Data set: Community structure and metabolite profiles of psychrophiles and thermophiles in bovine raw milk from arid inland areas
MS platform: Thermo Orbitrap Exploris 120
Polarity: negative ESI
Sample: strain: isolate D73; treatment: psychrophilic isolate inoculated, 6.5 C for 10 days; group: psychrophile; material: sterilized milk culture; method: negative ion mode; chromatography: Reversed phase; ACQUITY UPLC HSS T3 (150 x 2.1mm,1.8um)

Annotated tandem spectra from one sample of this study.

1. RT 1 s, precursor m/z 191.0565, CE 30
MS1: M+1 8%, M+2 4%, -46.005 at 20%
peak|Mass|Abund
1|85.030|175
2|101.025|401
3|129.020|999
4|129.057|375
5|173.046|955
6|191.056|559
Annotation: The ion is C7H11O6-. (p = 1.00).
Assigned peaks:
- 85.030: C4H5O2-
- 101.025: C4H5O3-
- 129.020: C5H5O4-
- 129.057: C6H9O3-
- 173.046: C7H9O5-
- 191.056: precursor

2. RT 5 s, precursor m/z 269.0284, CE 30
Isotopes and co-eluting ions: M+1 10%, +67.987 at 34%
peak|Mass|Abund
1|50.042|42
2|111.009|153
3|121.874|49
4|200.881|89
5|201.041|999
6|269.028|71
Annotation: The ion is C9H10NaO8-. This ion alone may not settle the call. (p = 0.94).
Assigned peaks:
- 111.009: C5H3O3-
- 201.041: C8H9O6-
- 269.028: precursor

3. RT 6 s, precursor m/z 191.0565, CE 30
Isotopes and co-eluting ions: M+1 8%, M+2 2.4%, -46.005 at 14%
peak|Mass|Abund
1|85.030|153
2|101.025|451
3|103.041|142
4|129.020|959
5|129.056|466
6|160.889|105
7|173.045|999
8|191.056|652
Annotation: The ion is C7H11O6-. (p = 1.00).
Assigned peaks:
- 85.030: C4H5O2-
- 101.025: C4H5O3-
- 103.041: C4H7O3-
- 129.020: C5H5O4-
- 129.056: C6H9O3-
- 173.045: C7H9O5-
- 191.056: precursor

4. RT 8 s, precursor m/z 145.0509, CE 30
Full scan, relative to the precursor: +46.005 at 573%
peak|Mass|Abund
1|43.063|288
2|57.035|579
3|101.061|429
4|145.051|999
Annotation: The ion is C6H9O4-. (p = 0.99).
Assigned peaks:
- 57.035: C3H5O-
- 101.061: C5H9O2-
- 145.051: precursor

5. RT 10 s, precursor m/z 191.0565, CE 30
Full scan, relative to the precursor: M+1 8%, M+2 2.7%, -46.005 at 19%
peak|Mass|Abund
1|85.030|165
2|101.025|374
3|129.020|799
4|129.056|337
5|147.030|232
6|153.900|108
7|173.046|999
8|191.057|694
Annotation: The ion is C7H11O6-. (p = 1.00).
Assigned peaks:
- 85.030: C4H5O2-
- 101.025: C4H5O3-
- 129.020: C5H5O4-
- 129.056: C6H9O3-
- 147.030: C5H7O5-
- 173.046: C7H9O5-
- 191.057: precursor

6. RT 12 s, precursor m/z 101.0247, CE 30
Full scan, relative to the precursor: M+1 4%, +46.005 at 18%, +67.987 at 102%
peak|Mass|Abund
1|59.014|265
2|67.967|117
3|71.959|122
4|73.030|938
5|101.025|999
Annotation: The ion is C4H5O3-. (p = 1.00).
Assigned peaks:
- 59.014: C2H3O2-
- 73.030: C3H5O2-
- 101.025: precursor

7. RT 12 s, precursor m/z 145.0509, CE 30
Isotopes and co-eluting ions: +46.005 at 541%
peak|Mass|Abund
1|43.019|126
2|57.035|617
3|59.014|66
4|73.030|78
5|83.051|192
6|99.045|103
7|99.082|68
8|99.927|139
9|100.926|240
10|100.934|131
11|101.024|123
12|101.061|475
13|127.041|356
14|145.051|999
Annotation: The ion is C6H9O4-. (p = 1.00).
Assigned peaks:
- 43.019: C2H3O-
- 57.035: C3H5O-
- 59.014: C2H3O2-
- 73.030: C3H5O2-
- 83.051: C5H7O-
- 99.045: C5H7O2-
- 101.024: C4H5O3-
- 101.061: C5H9O2-
- 127.041: C6H7O3-
- 145.051: precursor

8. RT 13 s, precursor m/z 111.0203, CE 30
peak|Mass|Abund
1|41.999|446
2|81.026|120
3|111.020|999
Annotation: Ion C4H3N2O2-, likely [M-H]- of C4H4N2O2; structure open. (p = 0.98).
Assigned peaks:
- 41.999: CNO-
- 111.020: precursor
Possible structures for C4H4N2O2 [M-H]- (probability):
- Uracil, O=c1cc[nH]c(=O)[nH]1: 0.30
- 3-nitro-1H-pyrrole, O=[N+]([O-])c1cc[nH]c1: 0.05
- 2-nitro-1H-pyrrole, O=[N+]([O-])c1ccc[nH]1: 0.03
- something else: 0.62

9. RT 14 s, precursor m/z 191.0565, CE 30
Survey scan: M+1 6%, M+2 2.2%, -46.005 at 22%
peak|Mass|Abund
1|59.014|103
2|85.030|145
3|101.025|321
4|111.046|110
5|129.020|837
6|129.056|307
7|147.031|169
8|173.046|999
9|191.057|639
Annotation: The ion is C7H11O6-. (p = 1.00).
Assigned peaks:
- 59.014: C2H3O2-
- 85.030: C4H5O2-
- 101.025: C4H5O3-
- 111.046: C6H7O2-
- 129.020: C5H5O4-
- 129.056: C6H9O3-
- 173.046: C7H9O5-
- 191.057: precursor

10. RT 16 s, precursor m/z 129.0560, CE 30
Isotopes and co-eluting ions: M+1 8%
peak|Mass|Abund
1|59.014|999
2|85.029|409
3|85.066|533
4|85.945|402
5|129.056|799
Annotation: Ion C6H9O3-, likely [M-H]- of C6H10O3; structure open. (p = 0.96).
Assigned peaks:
- 59.014: C2H3O2-
- 85.029: C4H5O2-
- 85.066: C5H9O-
- 129.056: precursor

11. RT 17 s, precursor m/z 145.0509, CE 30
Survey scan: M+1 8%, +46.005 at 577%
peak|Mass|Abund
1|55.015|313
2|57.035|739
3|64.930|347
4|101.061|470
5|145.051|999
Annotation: The ion is C6H9O4-. (p = 0.99).
Assigned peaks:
- 57.035: C3H5O-
- 101.061: C5H9O2-
- 145.051: precursor

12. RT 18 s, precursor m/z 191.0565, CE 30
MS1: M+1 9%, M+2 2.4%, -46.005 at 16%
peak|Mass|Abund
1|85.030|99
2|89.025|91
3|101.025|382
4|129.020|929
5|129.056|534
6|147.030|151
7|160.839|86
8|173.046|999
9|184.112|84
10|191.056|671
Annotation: The ion is C7H11O6-. (p = 1.00).
Assigned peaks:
- 85.030: C4H5O2-
- 89.025: C3H5O3-
- 101.025: C4H5O3-
- 129.020: C5H5O4-
- 129.056: C6H9O3-
- 147.030: C5H7O5-
- 173.046: C7H9O5-
- 191.056: precursor

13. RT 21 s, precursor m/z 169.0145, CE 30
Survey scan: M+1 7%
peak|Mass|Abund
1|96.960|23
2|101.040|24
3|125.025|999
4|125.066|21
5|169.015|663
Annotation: Ion C7H5O5-, likely [M-H]- of C7H6O5; structure open. (p = 0.96).
Assigned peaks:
- 125.025: C6H5O3-
- 169.015: precursor
Possible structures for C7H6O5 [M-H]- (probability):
- Gallic acid, O=C(O)c1cc(O)c(O)c(O)c1: 0.37
- Phloroglucinol carboxylic acid, O=C(O)c1c(O)cc(O)cc1O: 0.10
- something else: 0.53

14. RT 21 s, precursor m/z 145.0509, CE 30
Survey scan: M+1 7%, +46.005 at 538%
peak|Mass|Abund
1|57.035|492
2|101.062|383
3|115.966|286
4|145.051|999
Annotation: The ion is C6H9O4-. (p = 0.99).
Assigned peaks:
- 57.035: C3H5O-
- 101.062: C5H9O2-
- 145.051: precursor

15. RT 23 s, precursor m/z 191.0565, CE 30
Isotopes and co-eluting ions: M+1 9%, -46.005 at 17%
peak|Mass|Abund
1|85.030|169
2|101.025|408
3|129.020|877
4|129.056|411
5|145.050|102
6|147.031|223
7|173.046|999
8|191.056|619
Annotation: The ion is C7H11O6-. (p = 1.00).
Assigned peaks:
- 85.030: C4H5O2-
- 101.025: C4H5O3-
- 129.020: C5H5O4-
- 129.056: C6H9O3-
- 145.050: C6H9O4-
- 147.031: C5H7O5-
- 173.046: C7H9O5-
- 191.056: precursor

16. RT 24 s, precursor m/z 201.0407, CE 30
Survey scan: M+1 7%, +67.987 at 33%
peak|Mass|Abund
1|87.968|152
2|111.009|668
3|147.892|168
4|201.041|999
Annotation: The ion is C8H9O6-. (p = 0.97).
Assigned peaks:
- 111.009: C5H3O3-
- 201.041: precursor
Possible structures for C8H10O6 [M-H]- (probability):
- ethyl 5-(dioxiran-3-yl)-3,5-dioxopentanoate, CCOC(=O)CC(=O)CC(=O)C1OO1: 0.15
- Ethyl aconitate, CCOC(=O)C=C(CC(=O)O)C(=O)O: 0.06
- something else: 0.79

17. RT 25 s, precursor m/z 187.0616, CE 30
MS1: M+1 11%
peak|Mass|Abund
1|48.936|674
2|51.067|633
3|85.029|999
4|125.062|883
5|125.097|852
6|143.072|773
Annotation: The ion is C8H11O5-. (p = 0.99).
Assigned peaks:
- 85.029: C4H5O2-
- 125.062: C7H9O2-
- 143.072: C7H11O3-
Possible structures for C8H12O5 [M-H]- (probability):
- 2-[(2S,5R)-5-(carboxymethyl)oxolan-2-yl]acetic acid, O=C(O)CC1CCC(CC(=O)O)O1: 0.08
- something else: 0.92

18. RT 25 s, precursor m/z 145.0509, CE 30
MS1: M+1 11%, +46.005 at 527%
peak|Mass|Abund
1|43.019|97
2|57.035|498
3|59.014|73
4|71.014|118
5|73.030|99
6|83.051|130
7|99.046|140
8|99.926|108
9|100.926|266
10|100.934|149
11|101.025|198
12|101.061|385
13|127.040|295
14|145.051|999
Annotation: The ion is C6H9O4-. (p = 1.00).
Assigned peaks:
- 43.019: C2H3O-
- 57.035: C3H5O-
- 59.014: C2H3O2-
- 71.014: C3H3O2-
- 73.030: C3H5O2-
- 83.051: C5H7O-
- 99.046: C5H7O2-
- 101.025: C4H5O3-
- 101.061: C5H9O2-
- 127.040: C6H7O3-
- 145.051: precursor

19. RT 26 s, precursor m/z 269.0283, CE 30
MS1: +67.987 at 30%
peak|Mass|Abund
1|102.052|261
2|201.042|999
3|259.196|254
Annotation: The ion is C9H10NaO8-. This ion alone may not settle the call. (p = 0.93).
Assigned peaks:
- 201.042: C8H9O6-

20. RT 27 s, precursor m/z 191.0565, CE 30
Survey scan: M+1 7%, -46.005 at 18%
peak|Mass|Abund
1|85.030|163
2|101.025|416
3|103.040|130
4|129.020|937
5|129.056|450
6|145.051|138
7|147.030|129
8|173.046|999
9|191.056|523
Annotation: The ion is C7H11O6-. (p = 1.00).
Assigned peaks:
- 85.030: C4H5O2-
- 101.025: C4H5O3-
- 103.040: C4H7O3-
- 129.020: C5H5O4-
- 129.056: C6H9O3-
- 145.051: C6H9O4-
- 147.030: C5H7O5-
- 173.046: C7H9O5-
- 191.056: precursor

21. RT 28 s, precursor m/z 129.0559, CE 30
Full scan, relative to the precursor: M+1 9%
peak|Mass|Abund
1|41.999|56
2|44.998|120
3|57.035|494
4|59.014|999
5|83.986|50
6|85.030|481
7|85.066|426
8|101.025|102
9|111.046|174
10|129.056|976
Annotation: The ion is C6H9O3-. (p = 1.00).
Assigned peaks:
- 44.998: CHO2-
- 57.035: C3H5O-
- 59.014: C2H3O2-
- 85.030: C4H5O2-
- 85.066: C5H9O-
- 101.025: C4H5O3-
- 111.046: C6H7O2-
- 129.056: precursor

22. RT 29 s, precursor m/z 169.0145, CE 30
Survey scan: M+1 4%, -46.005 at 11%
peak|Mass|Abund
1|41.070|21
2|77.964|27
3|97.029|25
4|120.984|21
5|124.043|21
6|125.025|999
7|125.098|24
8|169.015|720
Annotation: The ion is C7H5O5-. (p = 1.00).
Assigned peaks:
- 125.025: C6H5O3-
- 169.015: precursor

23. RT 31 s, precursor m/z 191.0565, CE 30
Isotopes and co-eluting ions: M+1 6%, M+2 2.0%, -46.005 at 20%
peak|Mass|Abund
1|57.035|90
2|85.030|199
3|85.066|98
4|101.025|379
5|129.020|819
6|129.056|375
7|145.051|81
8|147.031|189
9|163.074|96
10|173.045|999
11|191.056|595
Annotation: The ion is C7H11O6-. (p = 1.00).
Assigned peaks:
- 57.035: C3H5O-
- 85.030: C4H5O2-
- 85.066: C5H9O-
- 101.025: C4H5O3-
- 129.020: C5H5O4-
- 129.056: C6H9O3-
- 145.051: C6H9O4-
- 147.031: C5H7O5-
- 173.045: C7H9O5-
- 191.056: precursor

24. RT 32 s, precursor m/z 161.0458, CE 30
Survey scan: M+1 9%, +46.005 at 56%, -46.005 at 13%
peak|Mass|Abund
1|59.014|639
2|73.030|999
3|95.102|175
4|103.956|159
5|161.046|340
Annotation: The ion is C6H9O5-. (p = 1.00).
Assigned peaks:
- 59.014: C2H3O2-
- 73.030: C3H5O2-
- 161.046: precursor

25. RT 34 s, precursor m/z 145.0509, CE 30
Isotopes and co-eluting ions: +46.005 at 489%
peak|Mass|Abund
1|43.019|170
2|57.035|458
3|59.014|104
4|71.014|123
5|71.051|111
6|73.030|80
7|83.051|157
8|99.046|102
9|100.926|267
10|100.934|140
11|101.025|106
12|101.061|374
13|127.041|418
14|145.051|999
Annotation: The ion is C6H9O4-. (p = 1.00).
Assigned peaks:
- 43.019: C2H3O-
- 57.035: C3H5O-
- 59.014: C2H3O2-
- 71.014: C3H3O2-
- 71.051: C4H7O-
- 73.030: C3H5O2-
- 83.051: C5H7O-
- 99.046: C5H7O2-
- 101.025: C4H5O3-
- 101.061: C5H9O2-
- 127.041: C6H7O3-
- 145.051: precursor

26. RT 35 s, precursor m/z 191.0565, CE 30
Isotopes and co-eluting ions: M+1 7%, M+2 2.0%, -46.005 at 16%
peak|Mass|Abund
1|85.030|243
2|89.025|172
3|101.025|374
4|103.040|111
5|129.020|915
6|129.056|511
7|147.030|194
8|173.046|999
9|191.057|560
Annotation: The ion is C7H11O6-. (p = 1.00).
Assigned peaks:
- 85.030: C4H5O2-
- 89.025: C3H5O3-
- 101.025: C4H5O3-
- 103.040: C4H7O3-
- 129.020: C5H5O4-
- 129.056: C6H9O3-
- 147.030: C5H7O5-
- 173.046: C7H9O5-
- 191.057: precursor

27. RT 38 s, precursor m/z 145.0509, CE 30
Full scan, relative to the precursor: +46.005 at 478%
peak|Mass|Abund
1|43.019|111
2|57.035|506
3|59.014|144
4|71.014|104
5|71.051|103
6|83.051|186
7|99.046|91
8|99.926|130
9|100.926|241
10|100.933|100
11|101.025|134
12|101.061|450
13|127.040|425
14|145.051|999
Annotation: Level 3: related to the [M-H]- ion of 3-Hydroxyglutaric acid, O=C(O)CC(O)CC(=O)O, with +CH2 -O (-1.9793 Da). That gives C6H10O4 ([M-H]-). Treat the relationship as a lead only.
Assigned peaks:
- 43.019: C2H3O-
- 57.035: C3H5O-
- 59.014: C2H3O2-
- 83.051: C5H7O-
- 99.046: C5H7O2-
- 101.025: C4H5O3-
- 101.061: C5H9O2-
- 127.040: C6H7O3-
- 145.051: precursor

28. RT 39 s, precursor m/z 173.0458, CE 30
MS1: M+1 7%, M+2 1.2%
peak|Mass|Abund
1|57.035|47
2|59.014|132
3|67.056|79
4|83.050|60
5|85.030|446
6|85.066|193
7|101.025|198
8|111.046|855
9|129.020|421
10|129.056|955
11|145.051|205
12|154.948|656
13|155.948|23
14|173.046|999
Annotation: Ion C7H9O5-, likely [M-H]- of C7H10O5; structure open. (p = 0.99).
Assigned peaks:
- 57.035: C3H5O-
- 59.014: C2H3O2-
- 67.056: C5H7-
- 83.050: C5H7O-
- 85.030: C4H5O2-
- 85.066: C5H9O-
- 101.025: C4H5O3-
- 111.046: C6H7O2-
- 129.020: C5H5O4-
- 129.056: C6H9O3-
- 145.051: C6H9O4-
- 173.046: precursor
Possible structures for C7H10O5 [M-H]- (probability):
- 2-Oxoheptanedioic acid, O=C(O)CCCCC(=O)C(=O)O: 0.30
- C=C(C(=O)O)C(O)CCC(=O)O (in silico): 0.05
- 2-(2-oxoethyl)pentanedioic acid, O=CCC(CCC(=O)O)C(=O)O: 0.04
- O=C(O)CCC1OC(=O)CC1O (in silico): 0.03
- something else: 0.58

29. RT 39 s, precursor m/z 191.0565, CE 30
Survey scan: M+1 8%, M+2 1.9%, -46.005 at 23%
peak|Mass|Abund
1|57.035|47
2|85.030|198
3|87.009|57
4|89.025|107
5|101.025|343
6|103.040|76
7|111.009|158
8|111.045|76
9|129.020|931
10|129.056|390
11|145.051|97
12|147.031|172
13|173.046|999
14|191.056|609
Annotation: The ion is C7H11O6-. (p = 1.00).
Assigned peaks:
- 57.035: C3H5O-
- 85.030: C4H5O2-
- 87.009: C3H3O3-
- 89.025: C3H5O3-
- 101.025: C4H5O3-
- 103.040: C4H7O3-
- 111.009: C5H3O3-
- 111.045: C6H7O2-
- 129.020: C5H5O4-
- 129.056: C6H9O3-
- 145.051: C6H9O4-
- 147.031: C5H7O5-
- 173.046: C7H9O5-
- 191.056: precursor

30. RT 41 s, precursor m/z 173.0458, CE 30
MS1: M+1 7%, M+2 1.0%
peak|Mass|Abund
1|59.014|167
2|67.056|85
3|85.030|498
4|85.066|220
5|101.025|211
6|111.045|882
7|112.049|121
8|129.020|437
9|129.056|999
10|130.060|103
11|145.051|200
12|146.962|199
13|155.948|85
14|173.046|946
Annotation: The ion is C7H9O5-. (p = 1.00).
Assigned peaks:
- 59.014: C2H3O2-
- 67.056: C5H7-
- 85.030: C4H5O2-
- 85.066: C5H9O-
- 101.025: C4H5O3-
- 111.045: C6H7O2-
- 129.020: C5H5O4-
- 129.056: C6H9O3-
- 145.051: C6H9O4-
- 173.046: precursor
